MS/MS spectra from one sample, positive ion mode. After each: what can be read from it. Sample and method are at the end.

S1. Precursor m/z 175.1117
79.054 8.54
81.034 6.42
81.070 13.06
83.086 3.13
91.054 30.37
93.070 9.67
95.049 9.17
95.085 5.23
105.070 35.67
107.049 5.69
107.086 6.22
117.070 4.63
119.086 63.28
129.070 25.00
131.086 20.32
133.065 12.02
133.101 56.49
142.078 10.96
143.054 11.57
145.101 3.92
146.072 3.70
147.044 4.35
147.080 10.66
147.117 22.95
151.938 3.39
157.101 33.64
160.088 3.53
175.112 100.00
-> The ion is C12H15O+. May be an in-source fragment. Estimated probability 1.00. Eluted at 10.6 min.
Assigned peaks: m/z 175.112 precursor; m/z 157.101 C12H13+ (loss of H2O); m/z 147.117 C11H15+ (loss of CO); m/z 147.080 C10H11O+ (loss of C2H4); m/z 145.101 C11H13+ (loss of CH2O); m/z 142.078 C11H10+•; m/z 133.101 C10H13+ (loss of C2H2O); m/z 133.065 C9H9O+ (loss of C3H6); m/z 131.086 C10H11+ (loss of C2H4O); m/z 129.070 C10H9+ (loss of C2H6O); m/z 119.086 C9H11+ (loss of C3H4O); m/z 117.070 C9H9+ (loss of C3H6O); m/z 107.086 C8H11+ (loss of C4H4O); m/z 107.049 C7H7O+ (loss of C5H8); m/z 105.070 C8H9+ (loss of C4H6O); m/z 95.085 C7H11+ (loss of C5H4O); m/z 95.049 C6H7O+ (loss of C6H8); m/z 93.070 C7H9+ (loss of C5H6O); m/z 91.054 C7H7+ (loss of C5H8O); m/z 83.086 C6H11+ (loss of C6H4O); m/z 81.070 C6H9+ (loss of C6H6O); m/z 81.034 C5H5O+ (loss of C7H10); m/z 79.054 C6H7+ (loss of C6H8O)

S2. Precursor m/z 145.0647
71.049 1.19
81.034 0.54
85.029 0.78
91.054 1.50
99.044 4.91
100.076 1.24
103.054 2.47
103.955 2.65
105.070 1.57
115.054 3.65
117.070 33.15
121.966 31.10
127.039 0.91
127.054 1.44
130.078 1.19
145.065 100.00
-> The ion is C10H9O+. Estimated probability 1.00. Eluted at 10.4 min.
Assigned peaks: m/z 145.065 precursor; m/z 127.054 C10H7+ (loss of H2O); m/z 117.070 C9H9+ (loss of CO); m/z 115.054 C9H7+ (loss of CH2O); m/z 103.054 C8H7+ (loss of C2H2O); m/z 91.054 C7H7+ (loss of C3H2O)

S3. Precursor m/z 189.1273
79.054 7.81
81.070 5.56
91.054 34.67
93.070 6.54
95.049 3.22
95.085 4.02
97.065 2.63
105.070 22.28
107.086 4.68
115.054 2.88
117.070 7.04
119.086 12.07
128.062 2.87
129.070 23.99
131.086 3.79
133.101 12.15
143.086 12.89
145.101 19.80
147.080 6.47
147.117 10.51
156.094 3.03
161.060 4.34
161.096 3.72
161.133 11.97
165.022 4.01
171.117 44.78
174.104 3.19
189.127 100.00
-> Level 3: related to the [M+H-2H2O]+ ion of Dihydrojasmonic Acid, CCCCCC1C(=O)CCC1CC(=O)O, with +C (+12.0000 Da). That gives C13H17O+. The scaffold is a hypothesis. Eluted at 10.7 min.
Assigned peaks: m/z 189.127 precursor; m/z 171.117 C13H15+ (loss of H2O); m/z 161.133 C12H17+ (loss of CO); m/z 161.096 C11H13O+ (loss of C2H4); m/z 147.117 C11H15+ (loss of C2H2O); m/z 147.080 C10H11O+ (loss of C3H6); m/z 145.101 C11H13+ (loss of C2H4O); m/z 143.086 C11H11+ (loss of C2H6O); m/z 133.101 C10H13+ (loss of C3H4O); m/z 131.086 C10H11+ (loss of C3H6O); m/z 129.070 C10H9+ (loss of C3H8O); m/z 119.086 C9H11+ (loss of C4H6O); m/z 117.070 C9H9+ (loss of C4H8O); m/z 107.086 C8H11+ (loss of C5H6O); m/z 105.070 C8H9+ (loss of C5H8O); m/z 97.065 C6H9O+ (loss of C7H8); m/z 95.085 C7H11+ (loss of C6H6O); m/z 95.049 C6H7O+ (loss of C7H10); m/z 93.070 C7H9+ (loss of C6H8O); m/z 91.054 C7H7+ (loss of C6H10O); m/z 81.070 C6H9+; m/z 79.054 C6H7+

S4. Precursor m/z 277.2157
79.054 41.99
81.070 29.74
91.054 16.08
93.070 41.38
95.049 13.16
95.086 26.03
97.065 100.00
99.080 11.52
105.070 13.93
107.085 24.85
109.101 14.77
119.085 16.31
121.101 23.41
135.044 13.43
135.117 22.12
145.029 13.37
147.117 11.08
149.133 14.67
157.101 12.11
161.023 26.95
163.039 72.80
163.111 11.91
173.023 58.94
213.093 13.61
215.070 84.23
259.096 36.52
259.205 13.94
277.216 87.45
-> The ion is C18H29O2+. Estimated probability 1.00. Eluted at 10.6 min.
Assigned peaks: m/z 277.216 precursor; m/z 259.205 C18H27O+ (loss of H2O); m/z 163.111 C11H15O+; m/z 149.133 C11H17+; m/z 147.117 C11H15+; m/z 135.117 C10H15+; m/z 135.044 C8H7O2+; m/z 121.101 C9H13+; m/z 119.085 C9H11+; m/z 109.101 C8H13+; m/z 107.085 C8H11+; m/z 105.070 C8H9+; m/z 99.080 C6H11O+; m/z 97.065 C6H9O+; m/z 95.086 C7H11+; m/z 95.049 C6H7O+; m/z 93.070 C7H9+; m/z 91.054 C7H7+; m/z 81.070 C6H9+; m/z 79.054 C6H7+

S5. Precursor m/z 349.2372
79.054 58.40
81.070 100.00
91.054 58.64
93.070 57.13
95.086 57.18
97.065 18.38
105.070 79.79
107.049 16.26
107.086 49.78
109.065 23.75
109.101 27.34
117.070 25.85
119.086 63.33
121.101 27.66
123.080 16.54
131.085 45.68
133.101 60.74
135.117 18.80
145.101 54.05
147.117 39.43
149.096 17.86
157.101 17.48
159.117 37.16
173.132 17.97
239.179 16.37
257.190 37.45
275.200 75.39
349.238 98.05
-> The ion is C21H33O4+. Estimated probability 1.00. Eluted at 10.5 min.
Assigned peaks: m/z 349.238 precursor; m/z 275.200 C18H27O2+ (loss of C3H6O2); m/z 257.190 C18H25O+ (loss of C3H8O3); m/z 239.179 C18H23+; m/z 173.132 C13H17+; m/z 159.117 C12H15+; m/z 157.101 C12H13+; m/z 149.096 C10H13O+; m/z 147.117 C11H15+; m/z 145.101 C11H13+; m/z 135.117 C10H15+; m/z 133.101 C10H13+; m/z 131.085 C10H11+; m/z 123.080 C8H11O+; m/z 121.101 C9H13+; m/z 119.086 C9H11+; m/z 117.070 C9H9+; m/z 109.101 C8H13+; m/z 109.065 C7H9O+; m/z 107.086 C8H11+; m/z 107.049 C7H7O+; m/z 105.070 C8H9+; m/z 97.065 C6H9O+; m/z 95.086 C7H11+; m/z 93.070 C7H9+; m/z 91.054 C7H7+; m/z 81.070 C6H9+; m/z 79.054 C6H7+
Chance of each structure for C21H34O5 [M+H-H2O]+: 38% CCC=CCC1C(=O)C=CC1CCCCCCCC(=O)OCC(O)CO; 62% not listed

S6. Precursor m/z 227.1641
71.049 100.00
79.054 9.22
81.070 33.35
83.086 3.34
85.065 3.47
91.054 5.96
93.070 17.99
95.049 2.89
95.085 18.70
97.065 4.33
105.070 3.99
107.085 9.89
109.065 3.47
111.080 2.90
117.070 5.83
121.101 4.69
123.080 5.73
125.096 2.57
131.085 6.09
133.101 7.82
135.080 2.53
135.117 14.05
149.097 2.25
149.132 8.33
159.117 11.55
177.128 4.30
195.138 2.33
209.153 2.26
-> The ion is C13H23O3+. Estimated probability 1.00. Eluted at 10.4 min.
Assigned peaks: m/z 177.128 C12H17O+ (loss of CH6O2); m/z 159.117 C12H15+ (loss of CH8O3); m/z 149.132 C11H17+ (loss of C2H6O3); m/z 135.117 C10H15+ (loss of C3H8O3); m/z 133.101 C10H13+ (loss of C3H10O3); m/z 131.085 C10H11+ (loss of C3H12O3); m/z 123.080 C8H11O+; m/z 121.101 C9H13+; m/z 117.070 C9H9+; m/z 107.085 C8H11+; m/z 97.065 C6H9O+; m/z 95.085 C7H11+; m/z 93.070 C7H9+; m/z 91.054 C7H7+; m/z 81.070 C6H9+; m/z 79.054 C6H7+; m/z 71.049 C4H7O+

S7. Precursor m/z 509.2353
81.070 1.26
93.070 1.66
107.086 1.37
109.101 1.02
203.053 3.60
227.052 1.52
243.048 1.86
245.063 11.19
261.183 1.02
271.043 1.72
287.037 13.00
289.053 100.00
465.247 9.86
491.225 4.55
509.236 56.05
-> Ion C24H38NaO10+, likely [M+Na]+ of C24H38O10; structure open. Estimated probability 0.99. Eluted at 10.4 min.
Assigned peaks: m/z 509.236 precursor; m/z 491.225 C24H36NaO9+ (loss of H2O); m/z 465.247 C23H38NaO8+ (loss of CO2); m/z 289.053 C9H14NaO9+; m/z 287.037 C9H12NaO9+; m/z 245.063 C8H14NaO7+

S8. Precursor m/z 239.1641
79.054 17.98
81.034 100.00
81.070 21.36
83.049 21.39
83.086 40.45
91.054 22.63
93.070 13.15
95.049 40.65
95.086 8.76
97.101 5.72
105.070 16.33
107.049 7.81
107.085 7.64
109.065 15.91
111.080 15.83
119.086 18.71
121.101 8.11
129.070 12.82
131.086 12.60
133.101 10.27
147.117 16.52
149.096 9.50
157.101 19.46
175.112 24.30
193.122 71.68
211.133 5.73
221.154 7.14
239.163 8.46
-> The ion is C14H23O3+. Estimated probability 1.00. Eluted at 10.6 min.
Assigned peaks: m/z 239.163 precursor; m/z 221.154 C14H21O2+ (loss of H2O); m/z 211.133 C12H19O3+ (loss of C2H4); m/z 193.122 C12H17O2+ (loss of C2H6O); m/z 175.112 C12H15O+ (loss of C2H8O2); m/z 157.101 C12H13+ (loss of C2H10O3); m/z 149.096 C10H13O+ (loss of C4H10O2); m/z 147.117 C11H15+ (loss of C3H8O3); m/z 133.101 C10H13+; m/z 131.086 C10H11+; m/z 129.070 C10H9+; m/z 121.101 C9H13+; m/z 119.086 C9H11+; m/z 111.080 C7H11O+; m/z 109.065 C7H9O+; m/z 107.085 C8H11+; m/z 107.049 C7H7O+; m/z 105.070 C8H9+; m/z 97.101 C7H13+; m/z 95.086 C7H11+; m/z 95.049 C6H7O+; m/z 93.070 C7H9+; m/z 91.054 C7H7+; m/z 83.086 C6H11+; m/z 83.049 C5H7O+; m/z 81.070 C6H9+; m/z 81.034 C5H5O+; m/z 79.054 C6H7+

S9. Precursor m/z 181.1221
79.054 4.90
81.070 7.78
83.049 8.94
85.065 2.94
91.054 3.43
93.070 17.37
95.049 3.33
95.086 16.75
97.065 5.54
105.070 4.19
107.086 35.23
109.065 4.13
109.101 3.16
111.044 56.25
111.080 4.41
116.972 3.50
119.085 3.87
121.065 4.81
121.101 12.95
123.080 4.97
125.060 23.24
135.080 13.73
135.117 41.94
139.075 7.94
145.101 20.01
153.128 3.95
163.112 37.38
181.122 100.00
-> The ion is C11H17O2+. Estimated probability 1.00. Eluted at 10.4 min.
Assigned peaks: m/z 181.122 precursor; m/z 163.112 C11H15O+ (loss of H2O); m/z 153.128 C10H17O+ (loss of CO); m/z 145.101 C11H13+ (loss of 2 H2O); m/z 139.075 C8H11O2+ (loss of C3H6); m/z 135.117 C10H15+ (loss of CH2O2); m/z 135.080 C9H11O+ (loss of C2H6O); m/z 125.060 C7H9O2+ (loss of C4H8); m/z 123.080 C8H11O+ (loss of C3H6O); m/z 121.101 C9H13+ (loss of C2H4O2); m/z 121.065 C8H9O+ (loss of C3H8O); m/z 119.085 C9H11+ (loss of C2H6O2); m/z 111.080 C7H11O+ (loss of C4H6O); m/z 111.044 C6H7O2+ (loss of C5H10); m/z 109.101 C8H13+ (loss of C3H4O2); m/z 109.065 C7H9O+ (loss of C4H8O); m/z 107.086 C8H11+ (loss of C3H6O2); m/z 105.070 C8H9+ (loss of C3H8O2); m/z 97.065 C6H9O+ (loss of C5H8O); m/z 95.086 C7H11+ (loss of C4H6O2); m/z 95.049 C6H7O+ (loss of C5H10O); m/z 93.070 C7H9+ (loss of C4H8O2); m/z 91.054 C7H7+ (loss of C4H10O2); m/z 85.065 C5H9O+ (loss of C6H8O); m/z 83.049 C5H7O+ (loss of C6H10O); m/z 81.070 C6H9+; m/z 79.054 C6H7+

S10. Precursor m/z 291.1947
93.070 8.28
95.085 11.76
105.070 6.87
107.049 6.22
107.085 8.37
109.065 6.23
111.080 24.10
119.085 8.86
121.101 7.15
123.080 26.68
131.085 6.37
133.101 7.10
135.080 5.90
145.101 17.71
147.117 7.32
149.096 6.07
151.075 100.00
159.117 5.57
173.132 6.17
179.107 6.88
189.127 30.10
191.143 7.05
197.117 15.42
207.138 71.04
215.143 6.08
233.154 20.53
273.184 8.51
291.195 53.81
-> The ion is C18H27O3+. Estimated probability 0.99. Eluted at 10.4 min.
Assigned peaks: m/z 291.195 precursor; m/z 273.184 C18H25O2+ (loss of H2O); m/z 233.154 C15H21O2+ (loss of C3H6O); m/z 215.143 C15H19O+ (loss of C3H8O2); m/z 207.138 C13H19O2+ (loss of C5H8O); m/z 197.117 C11H17O3+ (loss of C7H10); m/z 191.143 C13H19O+; m/z 189.127 C13H17O+; m/z 179.107 C11H15O2+; m/z 173.132 C13H17+; m/z 159.117 C12H15+; m/z 151.075 C9H11O2+; m/z 149.096 C10H13O+; m/z 147.117 C11H15+; m/z 145.101 C11H13+; m/z 135.080 C9H11O+; m/z 133.101 C10H13+; m/z 131.085 C10H11+; m/z 123.080 C8H11O+; m/z 121.101 C9H13+; m/z 119.085 C9H11+; m/z 111.080 C7H11O+; m/z 109.065 C7H9O+; m/z 107.085 C8H11+; m/z 107.049 C7H7O+; m/z 105.070 C8H9+; m/z 95.085 C7H11+; m/z 93.070 C7H9+

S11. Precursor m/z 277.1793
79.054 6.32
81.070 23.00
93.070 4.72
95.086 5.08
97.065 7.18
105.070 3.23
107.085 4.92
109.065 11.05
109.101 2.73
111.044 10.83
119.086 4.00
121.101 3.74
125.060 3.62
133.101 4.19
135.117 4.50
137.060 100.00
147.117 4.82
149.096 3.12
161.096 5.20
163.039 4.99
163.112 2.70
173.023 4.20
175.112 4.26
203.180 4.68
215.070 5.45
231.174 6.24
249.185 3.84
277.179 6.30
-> The ion is C17H25O3+. Estimated probability 1.00. Eluted at 10.7 min.
Assigned peaks: m/z 277.179 precursor; m/z 231.174 C16H23O+ (loss of CH2O2); m/z 203.180 C15H23+ (loss of C2H2O3); m/z 175.112 C12H15O+; m/z 163.039 C9H7O3+; m/z 161.096 C11H13O+; m/z 147.117 C11H15+; m/z 137.060 C8H9O2+; m/z 135.117 C10H15+; m/z 133.101 C10H13+; m/z 119.086 C9H11+; m/z 111.044 C6H7O2+; m/z 109.065 C7H9O+; m/z 107.085 C8H11+; m/z 97.065 C6H9O+; m/z 95.086 C7H11+; m/z 93.070 C7H9+; m/z 81.070 C6H9+; m/z 79.054 C6H7+

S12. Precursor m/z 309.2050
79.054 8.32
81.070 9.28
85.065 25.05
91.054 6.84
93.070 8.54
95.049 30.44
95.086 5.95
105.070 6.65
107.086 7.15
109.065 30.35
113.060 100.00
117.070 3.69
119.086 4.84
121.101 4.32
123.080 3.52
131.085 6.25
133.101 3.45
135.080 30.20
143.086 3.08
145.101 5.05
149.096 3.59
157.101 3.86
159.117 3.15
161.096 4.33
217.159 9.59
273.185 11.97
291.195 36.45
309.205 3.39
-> The ion is C18H29O4+. Estimated probability 0.97. Eluted at 10.7 min.
Assigned peaks: m/z 309.205 precursor; m/z 291.195 C18H27O3+ (loss of H2O); m/z 273.185 C18H25O2+ (loss of 2 H2O); m/z 217.159 C15H21O+ (loss of C3H8O3); m/z 161.096 C11H13O+; m/z 145.101 C11H13+; m/z 135.080 C9H11O+; m/z 131.085 C10H11+; m/z 121.101 C9H13+; m/z 119.086 C9H11+; m/z 113.060 C6H9O2+; m/z 109.065 C7H9O+; m/z 107.086 C8H11+; m/z 105.070 C8H9+; m/z 95.086 C7H11+; m/z 95.049 C6H7O+; m/z 93.070 C7H9+; m/z 91.054 C7H7+; m/z 85.065 C5H9O+; m/z 81.070 C6H9+; m/z 79.054 C6H7+
Chance of each structure for C18H28O4 [M+H]+: 11% 9-L1-PhytoP (LMFA02030005), CCC1=C(C=CC(O)CCCCCCCC(=O)O)CCC1=O; 89% not listed

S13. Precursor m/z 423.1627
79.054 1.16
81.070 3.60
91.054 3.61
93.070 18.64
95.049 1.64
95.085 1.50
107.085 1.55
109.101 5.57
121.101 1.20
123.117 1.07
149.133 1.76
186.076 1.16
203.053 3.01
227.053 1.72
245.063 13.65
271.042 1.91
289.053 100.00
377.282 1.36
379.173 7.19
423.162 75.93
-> Ion C19H28NaO9+, likely [M+Na]+ of C19H28O9; structure open. Estimated probability 0.97. Eluted at 10.5 min.
Assigned peaks: m/z 423.162 precursor; m/z 379.173 C18H28NaO7+ (loss of CO2); m/z 289.053 C9H14NaO9+; m/z 245.063 C8H14NaO7+; m/z 109.101 C8H13+; m/z 93.070 C7H9+

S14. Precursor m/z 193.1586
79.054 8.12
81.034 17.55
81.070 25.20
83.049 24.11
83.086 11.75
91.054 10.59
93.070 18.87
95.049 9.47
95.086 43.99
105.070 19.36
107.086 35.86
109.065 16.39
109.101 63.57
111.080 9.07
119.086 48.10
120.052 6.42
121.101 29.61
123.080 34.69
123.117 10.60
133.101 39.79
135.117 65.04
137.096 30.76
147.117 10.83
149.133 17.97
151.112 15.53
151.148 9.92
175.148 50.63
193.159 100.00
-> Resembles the [M+H]+ spectrum of b-Caryophyllene oxide (C=C1CCC2OC2(C)CCC2C1CC2(C)C, m/z 221.1900); the precursor differs by -C2H4. Ion C13H21O+, neutral C13H20O. The formula is firmer than the structure. Eluted at 10.5 min.
Assigned peaks: m/z 193.159 precursor; m/z 175.148 C13H19+ (loss of H2O); m/z 151.112 C10H15O+ (loss of C3H6); m/z 149.133 C11H17+ (loss of C2H4O); m/z 147.117 C11H15+ (loss of C2H6O); m/z 137.096 C9H13O+ (loss of C4H8); m/z 135.117 C10H15+ (loss of C3H6O); m/z 133.101 C10H13+ (loss of C3H8O); m/z 123.117 C9H15+ (loss of C4H6O); m/z 123.080 C8H11O+ (loss of C5H10); m/z 121.101 C9H13+ (loss of C4H8O); m/z 119.086 C9H11+ (loss of C4H10O); m/z 111.080 C7H11O+ (loss of C6H10); m/z 109.101 C8H13+ (loss of C5H8O); m/z 109.065 C7H9O+ (loss of C6H12); m/z 107.086 C8H11+ (loss of C5H10O); m/z 105.070 C8H9+ (loss of C5H12O); m/z 95.086 C7H11+ (loss of C6H10O); m/z 95.049 C6H7O+ (loss of C7H14); m/z 93.070 C7H9+; m/z 91.054 C7H7+; m/z 83.086 C6H11+; m/z 83.049 C5H7O+; m/z 81.070 C6H9+; m/z 81.034 C5H5O+; m/z 79.054 C6H7+

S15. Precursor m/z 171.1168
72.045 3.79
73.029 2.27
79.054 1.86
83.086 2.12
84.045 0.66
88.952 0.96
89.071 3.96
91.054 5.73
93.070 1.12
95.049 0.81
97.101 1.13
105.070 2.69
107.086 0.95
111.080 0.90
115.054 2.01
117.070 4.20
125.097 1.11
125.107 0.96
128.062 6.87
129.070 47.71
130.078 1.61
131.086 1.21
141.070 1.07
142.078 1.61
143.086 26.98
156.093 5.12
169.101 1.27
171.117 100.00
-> The ion is C13H15+. Estimated probability 0.99. Eluted at 10.7 min.
Assigned peaks: m/z 171.117 precursor; m/z 156.093 C12H12+•; m/z 143.086 C11H11+ (loss of C2H4); m/z 129.070 C10H9+ (loss of C3H6); m/z 128.062 C10H8+•; m/z 117.070 C9H9+ (loss of C4H6); m/z 115.054 C9H7+ (loss of C4H8); m/z 105.070 C8H9+ (loss of C5H6); m/z 91.054 C7H7+ (loss of C6H8); m/z 83.086 C6H11+ (loss of C7H4)

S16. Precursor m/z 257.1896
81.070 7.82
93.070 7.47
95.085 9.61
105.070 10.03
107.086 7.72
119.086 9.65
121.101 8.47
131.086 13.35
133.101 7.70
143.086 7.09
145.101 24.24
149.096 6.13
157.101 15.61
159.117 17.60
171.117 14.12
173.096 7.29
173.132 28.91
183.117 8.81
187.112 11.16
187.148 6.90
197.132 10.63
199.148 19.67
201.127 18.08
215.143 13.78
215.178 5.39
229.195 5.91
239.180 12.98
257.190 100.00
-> The ion is C18H25O+. Estimated probability 1.00. Eluted at 10.4 min.
Assigned peaks: m/z 257.190 precursor; m/z 239.180 C18H23+ (loss of H2O); m/z 229.195 C17H25+ (loss of CO); m/z 215.178 C16H23+ (loss of C2H2O); m/z 215.143 C15H19O+ (loss of C3H6); m/z 201.127 C14H17O+ (loss of C4H8); m/z 199.148 C15H19+ (loss of C3H6O); m/z 197.132 C15H17+ (loss of C3H8O); m/z 187.148 C14H19+ (loss of C4H6O); m/z 187.112 C13H15O+ (loss of C5H10); m/z 183.117 C14H15+ (loss of C4H10O); m/z 173.132 C13H17+ (loss of C5H8O); m/z 173.096 C12H13O+ (loss of C6H12); m/z 171.117 C13H15+ (loss of C5H10O); m/z 159.117 C12H15+ (loss of C6H10O); m/z 157.101 C12H13+; m/z 149.096 C10H13O+; m/z 145.101 C11H13+; m/z 143.086 C11H11+; m/z 133.101 C10H13+; m/z 131.086 C10H11+; m/z 121.101 C9H13+; m/z 119.086 C9H11+; m/z 107.086 C8H11+; m/z 105.070 C8H9+; m/z 95.085 C7H11+; m/z 93.070 C7H9+; m/z 81.070 C6H9+

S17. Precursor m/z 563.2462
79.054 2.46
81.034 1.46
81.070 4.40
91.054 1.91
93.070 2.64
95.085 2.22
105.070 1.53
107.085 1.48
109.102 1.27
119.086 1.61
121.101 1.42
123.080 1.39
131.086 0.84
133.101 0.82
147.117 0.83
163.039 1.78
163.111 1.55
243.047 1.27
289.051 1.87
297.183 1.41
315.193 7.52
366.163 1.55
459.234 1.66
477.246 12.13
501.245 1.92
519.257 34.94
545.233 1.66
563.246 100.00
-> Ion C27H40NaO11+, likely [M+Na]+ of C27H40O11; structure open. Estimated probability 0.98. Eluted at 10.6 min.
Assigned peaks: m/z 563.246 precursor; m/z 519.257 C26H40NaO9+ (loss of CO2); m/z 501.245 C26H38NaO8+ (loss of CH2O3); m/z 477.246 C24H38NaO8+ (loss of C3H2O3); m/z 459.234 C24H36NaO7+; m/z 315.193 C18H28NaO3+; m/z 297.183 C18H26NaO2+; m/z 163.111 C11H15O+; m/z 163.039 C9H7O3+; m/z 121.101 C9H13+; m/z 119.086 C9H11+; m/z 107.085 C8H11+; m/z 105.070 C8H9+; m/z 95.085 C7H11+; m/z 93.070 C7H9+; m/z 91.054 C7H7+; m/z 81.070 C6H9+; m/z 81.034 C5H5O+; m/z 79.054 C6H7+

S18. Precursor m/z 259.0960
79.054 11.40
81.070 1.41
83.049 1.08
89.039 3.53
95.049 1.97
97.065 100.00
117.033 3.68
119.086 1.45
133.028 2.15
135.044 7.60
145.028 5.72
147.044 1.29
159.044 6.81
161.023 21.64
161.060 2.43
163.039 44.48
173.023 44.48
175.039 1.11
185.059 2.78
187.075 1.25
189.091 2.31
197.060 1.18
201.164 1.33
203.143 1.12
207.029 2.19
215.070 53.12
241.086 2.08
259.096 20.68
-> The ion is C15H15O4+. Estimated probability 0.99. Eluted at 10.5 min.
Assigned peaks: m/z 259.096 precursor; m/z 215.070 C13H11O3+ (loss of C2H4O); m/z 163.039 C9H7O3+ (loss of C6H8O); m/z 161.023 C9H5O3+ (loss of C6H10O); m/z 159.044 C10H7O2+; m/z 145.028 C9H5O2+; m/z 135.044 C8H7O2+; m/z 97.065 C6H9O+; m/z 79.054 C6H7+

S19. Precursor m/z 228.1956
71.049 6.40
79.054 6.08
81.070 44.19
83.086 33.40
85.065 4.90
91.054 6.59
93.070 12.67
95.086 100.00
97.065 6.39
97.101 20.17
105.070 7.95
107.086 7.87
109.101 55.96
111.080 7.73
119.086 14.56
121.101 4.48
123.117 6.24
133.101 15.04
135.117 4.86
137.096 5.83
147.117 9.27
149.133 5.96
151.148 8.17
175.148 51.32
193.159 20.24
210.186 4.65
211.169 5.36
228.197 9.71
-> The ion is C13H26NO2+. Estimated probability 1.00. Eluted at 10.5 min.
Assigned peaks: m/z 228.197 precursor; m/z 211.169 C13H23O2+ (loss of NH3); m/z 210.186 C13H24NO+ (loss of H2O); m/z 193.159 C13H21O+ (loss of H2O + NH3); m/z 175.148 C13H19+ (loss of 2 H2O + NH3); m/z 151.148 C11H19+ (loss of C2H7NO2); m/z 149.133 C11H17+ (loss of C2H9NO2); m/z 147.117 C11H15+ (loss of C2H11NO2); m/z 135.117 C10H15+ (loss of C3H11NO2); m/z 133.101 C10H13+ (loss of C3H13NO2); m/z 123.117 C9H15+; m/z 121.101 C9H13+; m/z 119.086 C9H11+; m/z 111.080 C7H11O+; m/z 109.101 C8H13+; m/z 107.086 C8H11+; m/z 105.070 C8H9+; m/z 97.101 C7H13+; m/z 97.065 C6H9O+; m/z 95.086 C7H11+; m/z 93.070 C7H9+; m/z 91.054 C7H7+; m/z 85.065 C5H9O+; m/z 83.086 C6H11+; m/z 81.070 C6H9+; m/z 79.054 C6H7+; m/z 71.049 C4H7O+

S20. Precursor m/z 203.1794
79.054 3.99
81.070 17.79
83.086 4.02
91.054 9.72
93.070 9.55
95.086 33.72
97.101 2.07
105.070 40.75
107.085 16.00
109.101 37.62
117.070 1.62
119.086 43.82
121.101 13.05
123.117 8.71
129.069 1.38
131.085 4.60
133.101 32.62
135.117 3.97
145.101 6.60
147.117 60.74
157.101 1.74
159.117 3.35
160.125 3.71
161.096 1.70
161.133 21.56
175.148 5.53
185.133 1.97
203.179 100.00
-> The ion is C15H23+. Estimated probability 1.00. Eluted at 10.6 min.
Assigned peaks: m/z 203.179 precursor; m/z 175.148 C13H19+ (loss of C2H4); m/z 161.133 C12H17+ (loss of C3H6); m/z 159.117 C12H15+ (loss of C3H8); m/z 147.117 C11H15+ (loss of C4H8); m/z 145.101 C11H13+ (loss of C4H10); m/z 135.117 C10H15+ (loss of C5H8); m/z 133.101 C10H13+ (loss of C5H10); m/z 131.085 C10H11+ (loss of C5H12); m/z 123.117 C9H15+ (loss of C6H8); m/z 121.101 C9H13+ (loss of C6H10); m/z 119.086 C9H11+ (loss of C6H12); m/z 109.101 C8H13+ (loss of C7H10); m/z 107.085 C8H11+ (loss of C7H12); m/z 105.070 C8H9+ (loss of C7H14); m/z 95.086 C7H11+; m/z 93.070 C7H9+; m/z 91.054 C7H7+; m/z 83.086 C6H11+; m/z 81.070 C6H9+; m/z 79.054 C6H7+

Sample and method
Species: Solanum lycopersicum
MS platform: Q Exactive
Study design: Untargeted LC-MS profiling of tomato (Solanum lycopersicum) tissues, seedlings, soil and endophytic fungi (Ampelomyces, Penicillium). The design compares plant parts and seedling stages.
Extract: methanol-water (1:1)
Material: Leaves
Method: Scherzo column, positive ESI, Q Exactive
Data set: Tomato Endophyte Positive Mode
